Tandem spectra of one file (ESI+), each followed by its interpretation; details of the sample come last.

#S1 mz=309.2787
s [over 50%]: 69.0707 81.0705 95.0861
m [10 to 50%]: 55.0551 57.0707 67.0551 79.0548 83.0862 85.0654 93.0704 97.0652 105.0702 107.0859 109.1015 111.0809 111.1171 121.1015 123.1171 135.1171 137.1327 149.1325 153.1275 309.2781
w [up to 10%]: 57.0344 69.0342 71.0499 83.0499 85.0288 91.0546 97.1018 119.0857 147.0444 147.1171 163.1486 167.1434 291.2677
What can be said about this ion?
Composition C20H37O2+; not identified further. Collision energy 27.5.
Annotated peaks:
- 55.0551 C4H7+
- 57.0344 C3H5O+
- 57.0707 C4H9+
- 67.0551 C5H7+
- 69.0342 C4H5O+
- 69.0707 C5H9+
- 71.0499 C4H7O+
- 79.0548 C6H7+
- 81.0705 C6H9+
- 83.0499 C5H7O+
- 83.0862 C6H11+
- 85.0288 C4H5O2+
- 85.0654 C5H9O+
- 91.0546 C7H7+
- 93.0704 C7H9+
- 95.0861 C7H11+
- 97.0652 C6H9O+
- 97.1018 C7H13+
- 105.0702 C8H9+
- 107.0859 C8H11+
- 109.1015 C8H13+
- 111.0809 C7H11O+
- 111.1171 C8H15+
- 119.0857 C9H11+
- 121.1015 C9H13+
- 123.1171 C9H15+
- 135.1171 C10H15+
- 137.1327 C10H17+
- 147.1171 C11H15+
- 149.1325 C11H17+
- 153.1275 C10H17O+
- 163.1486 C12H19+
- 167.1434 C11H19O+
- 309.2781 C20H37O2+ (precursor)

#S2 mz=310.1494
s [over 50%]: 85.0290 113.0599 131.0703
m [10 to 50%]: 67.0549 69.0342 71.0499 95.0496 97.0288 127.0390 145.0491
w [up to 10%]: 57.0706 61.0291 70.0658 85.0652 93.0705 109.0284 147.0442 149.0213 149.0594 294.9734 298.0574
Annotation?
Composition C12H24NO8+; not identified further. Collision energy 27.5.
Annotated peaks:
- 57.0706 C4H9+
- 61.0291 C2H5O2+
- 67.0549 C5H7+
- 69.0342 C4H5O+
- 71.0499 C4H7O+
- 85.0290 C4H5O2+
- 85.0652 C5H9O+
- 93.0705 C7H9+
- 95.0496 C6H7O+
- 97.0288 C5H5O2+
- 109.0284 C6H5O2+
- 113.0599 C6H9O2+
- 127.0390 C6H7O3+
- 131.0703 C6H11O3+
- 145.0491 C6H9O4+
- 147.0442 C9H7O2+
- 149.0594 C9H9O2+

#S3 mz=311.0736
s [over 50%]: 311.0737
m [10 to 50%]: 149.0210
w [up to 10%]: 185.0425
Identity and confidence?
Ion C12H16NaO8+, likely [M+Na]+ of C12H16O8; structure open. Class: Organooxygen compounds. Collision energy 27.5.
Annotated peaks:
- 149.0210 C6H6NaO3+
- 185.0425 C6H10NaO5+
- 311.0737 C12H16NaO8+ (precursor)
Candidates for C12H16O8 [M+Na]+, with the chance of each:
- Cc1occc(=O)c1OC1OC(CO)C(O)C(O)C1O: 0.11
- not listed: 0.89

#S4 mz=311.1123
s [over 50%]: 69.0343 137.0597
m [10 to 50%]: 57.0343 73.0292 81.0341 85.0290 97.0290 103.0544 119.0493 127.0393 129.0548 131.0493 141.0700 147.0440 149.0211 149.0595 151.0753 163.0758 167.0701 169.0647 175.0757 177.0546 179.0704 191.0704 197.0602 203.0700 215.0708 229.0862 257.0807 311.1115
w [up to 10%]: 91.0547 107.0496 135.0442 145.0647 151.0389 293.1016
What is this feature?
Composition C15H19O7+; not identified further. Collision energy 27.5.
Annotated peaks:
- 57.0343 C3H5O+
- 69.0343 C4H5O+
- 73.0292 C3H5O2+
- 81.0341 C5H5O+
- 85.0290 C4H5O2+
- 91.0547 C7H7+
- 97.0290 C5H5O2+
- 103.0544 C8H7+
- 107.0496 C7H7O+
- 119.0493 C8H7O+
- 127.0393 C6H7O3+
- 129.0548 C6H9O3+
- 131.0493 C9H7O+
- 135.0442 C8H7O2+
- 137.0597 C8H9O2+
- 141.0700 C11H9+
- 145.0647 C10H9O+
- 147.0440 C9H7O2+
- 149.0595 C9H9O2+
- 151.0389 C8H7O3+
- 151.0753 C9H11O2+
- 163.0758 C10H11O2+
- 167.0701 C9H11O3+
- 169.0647 C12H9O+
- 175.0757 C11H11O2+
- 177.0546 C10H9O3+
- 179.0704 C10H11O3+
- 191.0704 C11H11O3+
- 197.0602 C13H9O2+
- 203.0700 C12H11O3+
- 215.0708 C13H11O3+ (loss of C2H8O4)
- 229.0862 C14H13O3+ (loss of CH6O4)
- 257.0807 C15H13O4+ (loss of 3 H2O)
- 293.1016 C15H17O6+ (loss of H2O)
- 311.1115 C15H19O7+ (precursor)

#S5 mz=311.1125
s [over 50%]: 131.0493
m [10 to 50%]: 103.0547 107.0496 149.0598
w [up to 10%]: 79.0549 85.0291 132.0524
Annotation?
Ion C15H19O7+, likely [M+H]+ of C15H18O7; structure open. Collision energy 27.5.
Annotated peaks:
- 79.0549 C6H7+
- 85.0291 C4H5O2+
- 103.0547 C8H7+
- 107.0496 C7H7O+
- 131.0493 C9H7O+
- 149.0598 C9H9O2+
Candidates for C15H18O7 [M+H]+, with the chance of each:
- 1-O-trans-cinnamoyl-beta-D-glucopyranose, O=C(C=Cc1ccccc1)OC1OC(CO)C(O)C(O)C1O: 0.26
- t-Cinnamoyl glucose, O=C(C=Cc1ccccc1)OCC1OC(O)C(O)C(O)C1O: 0.05
- not listed: 0.69

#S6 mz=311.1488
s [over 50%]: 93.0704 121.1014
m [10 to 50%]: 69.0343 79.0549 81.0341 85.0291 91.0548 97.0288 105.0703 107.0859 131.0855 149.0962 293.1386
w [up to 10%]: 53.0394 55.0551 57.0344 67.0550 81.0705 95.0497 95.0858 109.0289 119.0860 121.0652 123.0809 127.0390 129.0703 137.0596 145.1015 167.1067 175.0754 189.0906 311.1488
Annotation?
Composition C16H23O6+; not identified further. Collision energy 27.5.
Annotated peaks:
- 53.0394 C4H5+
- 55.0551 C4H7+
- 57.0344 C3H5O+
- 67.0550 C5H7+
- 69.0343 C4H5O+
- 79.0549 C6H7+
- 81.0341 C5H5O+
- 81.0705 C6H9+
- 85.0291 C4H5O2+
- 91.0548 C7H7+
- 93.0704 C7H9+
- 95.0497 C6H7O+
- 95.0858 C7H11+
- 97.0288 C5H5O2+
- 105.0703 C8H9+
- 107.0859 C8H11+
- 119.0860 C9H11+
- 121.0652 C8H9O+
- 121.1014 C9H13+
- 127.0390 C6H7O3+
- 131.0855 C10H11+
- 137.0596 C8H9O2+
- 149.0962 C10H13O+
- 167.1067 C10H15O2+
- 189.0906 C12H13O2+
- 293.1386 C16H21O5+ (loss of H2O)
- 311.1488 C16H23O6+ (precursor)

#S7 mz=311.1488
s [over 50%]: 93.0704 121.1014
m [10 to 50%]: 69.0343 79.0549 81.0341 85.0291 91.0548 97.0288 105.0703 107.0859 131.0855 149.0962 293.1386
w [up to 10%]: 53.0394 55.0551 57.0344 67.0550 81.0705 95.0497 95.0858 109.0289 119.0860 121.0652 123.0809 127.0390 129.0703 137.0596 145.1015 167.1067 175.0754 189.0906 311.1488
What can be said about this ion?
Composition C16H23O6+; not identified further. Collision energy 27.5.
Annotated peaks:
- 53.0394 C4H5+
- 55.0551 C4H7+
- 57.0344 C3H5O+
- 67.0550 C5H7+
- 69.0343 C4H5O+
- 79.0549 C6H7+
- 81.0341 C5H5O+
- 81.0705 C6H9+
- 85.0291 C4H5O2+
- 91.0548 C7H7+
- 93.0704 C7H9+
- 95.0497 C6H7O+
- 95.0858 C7H11+
- 97.0288 C5H5O2+
- 105.0703 C8H9+
- 107.0859 C8H11+
- 119.0860 C9H11+
- 121.0652 C8H9O+
- 121.1014 C9H13+
- 127.0390 C6H7O3+
- 131.0855 C10H11+
- 137.0596 C8H9O2+
- 149.0962 C10H13O+
- 167.1067 C10H15O2+
- 189.0906 C12H13O2+
- 293.1386 C16H21O5+ (loss of H2O)
- 311.1488 C16H23O6+ (precursor)

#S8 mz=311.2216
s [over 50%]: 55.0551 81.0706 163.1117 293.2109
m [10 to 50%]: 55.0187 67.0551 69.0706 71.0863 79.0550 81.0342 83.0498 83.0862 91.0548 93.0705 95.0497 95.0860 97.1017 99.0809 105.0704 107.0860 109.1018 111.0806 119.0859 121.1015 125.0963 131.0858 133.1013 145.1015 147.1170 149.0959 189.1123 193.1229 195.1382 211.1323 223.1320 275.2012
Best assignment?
Composition C18H31O4+; not identified further. Collision energy 27.5.
Annotated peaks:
- 55.0187 C3H3O+
- 55.0551 C4H7+
- 67.0551 C5H7+
- 69.0706 C5H9+
- 71.0863 C5H11+
- 79.0550 C6H7+
- 81.0342 C5H5O+
- 81.0706 C6H9+
- 83.0498 C5H7O+
- 83.0862 C6H11+
- 91.0548 C7H7+
- 93.0705 C7H9+
- 95.0497 C6H7O+
- 95.0860 C7H11+
- 97.1017 C7H13+
- 99.0809 C6H11O+
- 105.0704 C8H9+
- 107.0860 C8H11+
- 109.1018 C8H13+
- 111.0806 C7H11O+
- 119.0859 C9H11+
- 121.1015 C9H13+
- 125.0963 C8H13O+
- 131.0858 C10H11+
- 133.1013 C10H13+
- 145.1015 C11H13+
- 147.1170 C11H15+
- 149.0959 C10H13O+
- 163.1117 C11H15O+
- 189.1123 C9H17O4+
- 193.1229 C12H17O2+
- 195.1382 C12H19O2+
- 211.1323 C12H19O3+
- 275.2012 C18H27O2+ (loss of 2 H2O)
- 293.2109 C18H29O3+ (loss of H2O)

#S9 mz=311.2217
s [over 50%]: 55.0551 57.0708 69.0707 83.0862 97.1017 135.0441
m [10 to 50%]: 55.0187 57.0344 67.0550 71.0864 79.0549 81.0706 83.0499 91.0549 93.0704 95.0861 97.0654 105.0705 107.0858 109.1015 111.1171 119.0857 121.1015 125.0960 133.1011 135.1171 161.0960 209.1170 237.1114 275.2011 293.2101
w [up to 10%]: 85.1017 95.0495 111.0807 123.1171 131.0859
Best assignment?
Composition C18H31O4+; not identified further. Collision energy 27.5.
Annotated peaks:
- 55.0187 C3H3O+
- 55.0551 C4H7+
- 57.0344 C3H5O+
- 57.0708 C4H9+
- 67.0550 C5H7+
- 69.0707 C5H9+
- 71.0864 C5H11+
- 79.0549 C6H7+
- 81.0706 C6H9+
- 83.0499 C5H7O+
- 83.0862 C6H11+
- 85.1017 C6H13+
- 91.0549 C7H7+
- 93.0704 C7H9+
- 95.0495 C6H7O+
- 95.0861 C7H11+
- 97.0654 C6H9O+
- 97.1017 C7H13+
- 105.0705 C8H9+
- 107.0858 C8H11+
- 109.1015 C8H13+
- 111.0807 C7H11O+
- 111.1171 C8H15+
- 119.0857 C9H11+
- 121.1015 C9H13+
- 123.1171 C9H15+
- 125.0960 C8H13O+
- 131.0859 C10H11+
- 133.1011 C10H13+
- 135.0441 C8H7O2+
- 135.1171 C10H15+
- 161.0960 C11H13O+
- 209.1170 C12H17O3+
- 275.2011 C18H27O2+ (loss of 2 H2O)

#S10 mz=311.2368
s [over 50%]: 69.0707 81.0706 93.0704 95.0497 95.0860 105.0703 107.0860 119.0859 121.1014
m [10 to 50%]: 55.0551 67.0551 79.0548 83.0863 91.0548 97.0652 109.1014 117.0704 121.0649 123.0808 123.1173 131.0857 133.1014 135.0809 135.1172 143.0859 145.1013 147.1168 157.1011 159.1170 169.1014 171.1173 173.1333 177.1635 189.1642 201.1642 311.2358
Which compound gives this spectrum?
Composition C22H31O+; not identified further. Collision energy 27.5.
Annotated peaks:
- 55.0551 C4H7+
- 67.0551 C5H7+
- 69.0707 C5H9+
- 79.0548 C6H7+
- 81.0706 C6H9+
- 83.0863 C6H11+
- 91.0548 C7H7+
- 93.0704 C7H9+
- 95.0497 C6H7O+
- 95.0860 C7H11+
- 97.0652 C6H9O+
- 105.0703 C8H9+
- 107.0860 C8H11+
- 109.1014 C8H13+
- 117.0704 C9H9+
- 119.0859 C9H11+
- 121.0649 C8H9O+
- 121.1014 C9H13+
- 123.0808 C8H11O+
- 123.1173 C9H15+
- 131.0857 C10H11+
- 133.1014 C10H13+
- 135.0809 C9H11O+
- 135.1172 C10H15+
- 143.0859 C11H11+
- 145.1013 C11H13+
- 147.1168 C11H15+
- 157.1011 C12H13+
- 159.1170 C12H15+
- 169.1014 C13H13+
- 171.1173 C13H15+
- 173.1333 C13H17+
- 177.1635 C13H21+
- 189.1642 C14H21+
- 201.1642 C15H21+
- 311.2358 C22H31O+ (precursor)
Candidates, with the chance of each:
- Desogestrel, C#CC1(O)CCC2C3CCC4=CCCCC4C3C(=C)CC21CC as [M+H]+: 0.07
- CC(C=CC=C(C)C1=CC2=C(C)CCCC2(C)CCC1)=CC=O as [M+H]+: 0.07
- CC(C=CC=C(C)C1=CC2=C(CCC1)CCCC2(C)C)=CC=O as [M+H]+: 0.06
- CC12Cc3cocc3CC1CCC1C2CCC2(C)C1CCC2(C)O as [M+H-H2O]+: 0.04
- not listed: 0.76

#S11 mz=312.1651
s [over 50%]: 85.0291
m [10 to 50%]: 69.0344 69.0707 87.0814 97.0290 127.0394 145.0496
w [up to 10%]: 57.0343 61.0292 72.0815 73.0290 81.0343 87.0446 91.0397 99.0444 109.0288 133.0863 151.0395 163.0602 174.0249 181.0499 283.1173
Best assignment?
Ion C12H26NO8+, likely [M+NH4]+ of C12H22O8; structure open. Collision energy 27.5.
Annotated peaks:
- 57.0343 C3H5O+
- 61.0292 C2H5O2+
- 69.0344 C4H5O+
- 69.0707 C5H9+
- 73.0290 C3H5O2+
- 81.0343 C5H5O+
- 85.0291 C4H5O2+
- 87.0814 C5H11O+
- 91.0397 C3H7O3+
- 97.0290 C5H5O2+
- 109.0288 C6H5O2+
- 127.0394 C6H7O3+
- 133.0863 C6H13O3+
- 145.0496 C6H9O4+
- 151.0395 C8H7O3+
- 163.0602 C6H11O5+
- 174.0249 C2H8NO8+

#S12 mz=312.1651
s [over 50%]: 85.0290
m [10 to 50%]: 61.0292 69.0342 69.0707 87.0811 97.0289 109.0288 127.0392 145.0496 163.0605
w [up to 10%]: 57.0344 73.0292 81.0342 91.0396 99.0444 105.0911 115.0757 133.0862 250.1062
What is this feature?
Ion C12H26NO8+, likely [M+NH4]+ of C12H22O8; structure open. Collision energy 27.5.
Annotated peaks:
- 57.0344 C3H5O+
- 61.0292 C2H5O2+
- 69.0342 C4H5O+
- 69.0707 C5H9+
- 73.0292 C3H5O2+
- 81.0342 C5H5O+
- 85.0290 C4H5O2+
- 87.0811 C5H11O+
- 91.0396 C3H7O3+
- 97.0289 C5H5O2+
- 99.0444 C5H7O2+
- 109.0288 C6H5O2+
- 115.0757 C6H11O2+
- 127.0392 C6H7O3+
- 133.0862 C6H13O3+
- 145.0496 C6H9O4+
- 163.0605 C6H11O5+

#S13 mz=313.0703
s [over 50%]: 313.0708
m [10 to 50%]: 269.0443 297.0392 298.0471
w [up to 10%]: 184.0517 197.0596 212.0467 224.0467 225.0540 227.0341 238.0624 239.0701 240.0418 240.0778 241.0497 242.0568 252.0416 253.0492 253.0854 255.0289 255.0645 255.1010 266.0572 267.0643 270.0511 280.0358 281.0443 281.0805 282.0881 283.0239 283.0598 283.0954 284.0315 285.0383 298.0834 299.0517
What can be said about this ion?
Ion C17H13O6+, likely [M+H]+ of C17H12O6; structure open. Collision energy 27.5.
Annotated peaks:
- 197.0596 C13H9O2+
- 212.0467 C13H8O3+•
- 224.0467 C14H8O3+•
- 225.0540 C14H9O3+ (loss of C3H4O3)
- 227.0341 C13H7O4+ (loss of C4H6O2)
- 238.0624 C15H10O3+•
- 239.0701 C15H11O3+ (loss of C2H2O3)
- 240.0418 C14H8O4+•
- 241.0497 C14H9O4+ (loss of C3H4O2)
- 252.0416 C15H8O4+•
- 253.0492 C15H9O4+ (loss of C2H4O2)
- 266.0572 C16H10O4+•
- 269.0443 C15H9O5+ (loss of C2H4O)
- 281.0443 C16H9O5+ (loss of CH4O)
- 283.0598 C16H11O5+ (loss of CH2O)
- 284.0315 C15H8O6+•
- 297.0392 C16H9O6+ (loss of CH4)
- 298.0471 C16H10O6+•
- 313.0708 C17H13O6+ (precursor)

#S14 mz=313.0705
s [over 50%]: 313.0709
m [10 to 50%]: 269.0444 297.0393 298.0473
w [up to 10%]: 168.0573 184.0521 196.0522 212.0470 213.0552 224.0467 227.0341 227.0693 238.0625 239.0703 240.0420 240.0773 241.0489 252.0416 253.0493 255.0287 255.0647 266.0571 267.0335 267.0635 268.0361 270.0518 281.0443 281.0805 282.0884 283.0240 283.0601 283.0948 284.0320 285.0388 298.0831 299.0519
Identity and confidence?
Ion C17H13O6+, likely [M+H]+ of C17H12O6; structure open. Collision energy 27.5.
Annotated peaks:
- 212.0470 C13H8O3+•
- 213.0552 C13H9O3+
- 224.0467 C14H8O3+•
- 227.0341 C13H7O4+ (loss of C4H6O2)
- 239.0703 C15H11O3+ (loss of C2H2O3)
- 240.0420 C14H8O4+•
- 252.0416 C15H8O4+•
- 253.0493 C15H9O4+ (loss of C2H4O2)
- 255.0647 C15H11O4+ (loss of C2H2O2)
- 266.0571 C16H10O4+•
- 269.0444 C15H9O5+ (loss of C2H4O)
- 270.0518 C15H10O5+•
- 281.0443 C16H9O5+ (loss of CH4O)
- 283.0601 C16H11O5+ (loss of CH2O)
- 284.0320 C15H8O6+•
- 297.0393 C16H9O6+ (loss of CH4)
- 298.0473 C16H10O6+•
- 313.0709 C17H13O6+ (precursor)

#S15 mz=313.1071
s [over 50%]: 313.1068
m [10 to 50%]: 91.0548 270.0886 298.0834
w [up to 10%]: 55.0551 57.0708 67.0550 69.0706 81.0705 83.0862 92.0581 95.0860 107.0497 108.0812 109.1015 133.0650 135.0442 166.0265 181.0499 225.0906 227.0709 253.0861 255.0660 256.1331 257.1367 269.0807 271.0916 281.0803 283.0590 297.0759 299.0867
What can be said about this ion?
Ion C18H17O5+, likely [M+H]+ of C18H16O5; structure open. Class: Flavonoids. Collision energy 27.5.
Annotated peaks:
- 55.0551 C4H7+
- 57.0708 C4H9+
- 67.0550 C5H7+
- 69.0706 C5H9+
- 81.0705 C6H9+
- 91.0548 C7H7+
- 95.0860 C7H11+
- 107.0497 C7H7O+
- 133.0650 C9H9O+
- 135.0442 C8H7O2+
- 181.0499 C9H9O4+
- 225.0906 C15H13O2+ (loss of C3H4O3)
- 227.0709 C14H11O3+ (loss of C4H6O2)
- 253.0861 C16H13O3+ (loss of C2H4O2)
- 255.0660 C15H11O4+ (loss of C3H6O)
- 269.0807 C16H13O4+ (loss of C2H4O)
- 270.0886 C16H14O4+•
- 297.0759 C17H13O5+ (loss of CH4)
- 298.0834 C17H14O5+•
- 313.1068 C18H17O5+ (precursor)

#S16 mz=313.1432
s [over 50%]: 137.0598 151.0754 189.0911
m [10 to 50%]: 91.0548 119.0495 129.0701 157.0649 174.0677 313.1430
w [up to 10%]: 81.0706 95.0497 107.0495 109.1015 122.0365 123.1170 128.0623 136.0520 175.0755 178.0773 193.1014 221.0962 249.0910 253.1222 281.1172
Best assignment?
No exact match. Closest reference: 1-(4-hydroxy-3-methoxyphenyl)-6-methoxy-2,3-dimethyl-3,4-dihydro-1H-naphthalene-2,7-diol, COc1cc(C2c3cc(O)c(OC)cc3CC(C)C2(C)O)ccc1O ([M+H-H2O]+ 327.1591), shifted by -14.0157 (-CH2). Ion formula C19H21O4+. The link is tentative. Collision energy 27.5.
Annotated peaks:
- 91.0548 C7H7+
- 107.0495 C7H7O+
- 119.0495 C8H7O+
- 129.0701 C10H9+
- 137.0598 C8H9O2+
- 151.0754 C9H11O2+
- 157.0649 C11H9O+
- 174.0677 C11H10O2+•
- 175.0755 C11H11O2+
- 189.0911 C12H13O2+
- 313.1430 C19H21O4+ (precursor)

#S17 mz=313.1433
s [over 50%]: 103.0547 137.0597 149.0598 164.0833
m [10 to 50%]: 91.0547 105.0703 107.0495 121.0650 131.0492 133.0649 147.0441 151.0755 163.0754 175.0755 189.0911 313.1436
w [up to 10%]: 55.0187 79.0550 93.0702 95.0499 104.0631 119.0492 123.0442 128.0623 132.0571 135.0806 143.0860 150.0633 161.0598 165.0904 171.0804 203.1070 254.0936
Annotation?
Ion C19H21O4+, likely [M+H]+ of C19H20O4; structure open. Collision energy 27.5.
Annotated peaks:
- 55.0187 C3H3O+
- 79.0550 C6H7+
- 91.0547 C7H7+
- 93.0702 C7H9+
- 95.0499 C6H7O+
- 103.0547 C8H7+
- 105.0703 C8H9+
- 107.0495 C7H7O+
- 119.0492 C8H7O+
- 121.0650 C8H9O+
- 123.0442 C7H7O2+
- 131.0492 C9H7O+
- 133.0649 C9H9O+
- 135.0806 C9H11O+
- 137.0597 C8H9O2+
- 143.0860 C11H11+
- 147.0441 C9H7O2+
- 149.0598 C9H9O2+
- 151.0755 C9H11O2+
- 161.0598 C10H9O2+
- 163.0754 C10H11O2+
- 164.0833 C10H12O2+•
- 165.0904 C10H13O2+
- 171.0804 C12H11O+
- 175.0755 C11H11O2+
- 189.0911 C12H13O2+
- 313.1436 C19H21O4+ (precursor)
Candidates, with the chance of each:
- C=CCc1ccc2c(c1)OC(c1ccc(O)c(OC)c1)C(C)O2 as [M+H]+ (in silico): 0.08
- CC=Cc1ccc(OC(C)C(O)c2ccc(O)c(OC)c2)c(O)c1 as [M+H-H2O]+: 0.04
- not listed: 0.88

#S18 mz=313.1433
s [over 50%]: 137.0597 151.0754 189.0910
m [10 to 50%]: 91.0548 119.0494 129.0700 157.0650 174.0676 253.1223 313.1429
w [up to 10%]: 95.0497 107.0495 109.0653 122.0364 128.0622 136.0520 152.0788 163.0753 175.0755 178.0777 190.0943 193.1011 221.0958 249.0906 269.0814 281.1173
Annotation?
Level 3: related to the [M+H-H2O]+ ion of 1-(4-hydroxy-3-methoxyphenyl)-6-methoxy-2,3-dimethyl-3,4-dihydro-1H-naphthalene-2,7-diol, COc1cc(C2c3cc(O)c(OC)cc3CC(C)C2(C)O)ccc1O, with -CH2 (-14.0157 Da). Ion formula C19H21O4+. Treat the relationship as a lead only. Collision energy 27.5.
Annotated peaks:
- 91.0548 C7H7+
- 107.0495 C7H7O+
- 119.0494 C8H7O+
- 129.0700 C10H9+
- 137.0597 C8H9O2+
- 151.0754 C9H11O2+
- 157.0650 C11H9O+
- 174.0676 C11H10O2+•
- 175.0755 C11H11O2+
- 189.0910 C12H13O2+
- 269.0814 C16H13O4+ (loss of C3H8)
- 313.1429 C19H21O4+ (precursor)

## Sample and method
Species named by the depositors: Schisandra chinensis
Instrument: Q Exactive
Data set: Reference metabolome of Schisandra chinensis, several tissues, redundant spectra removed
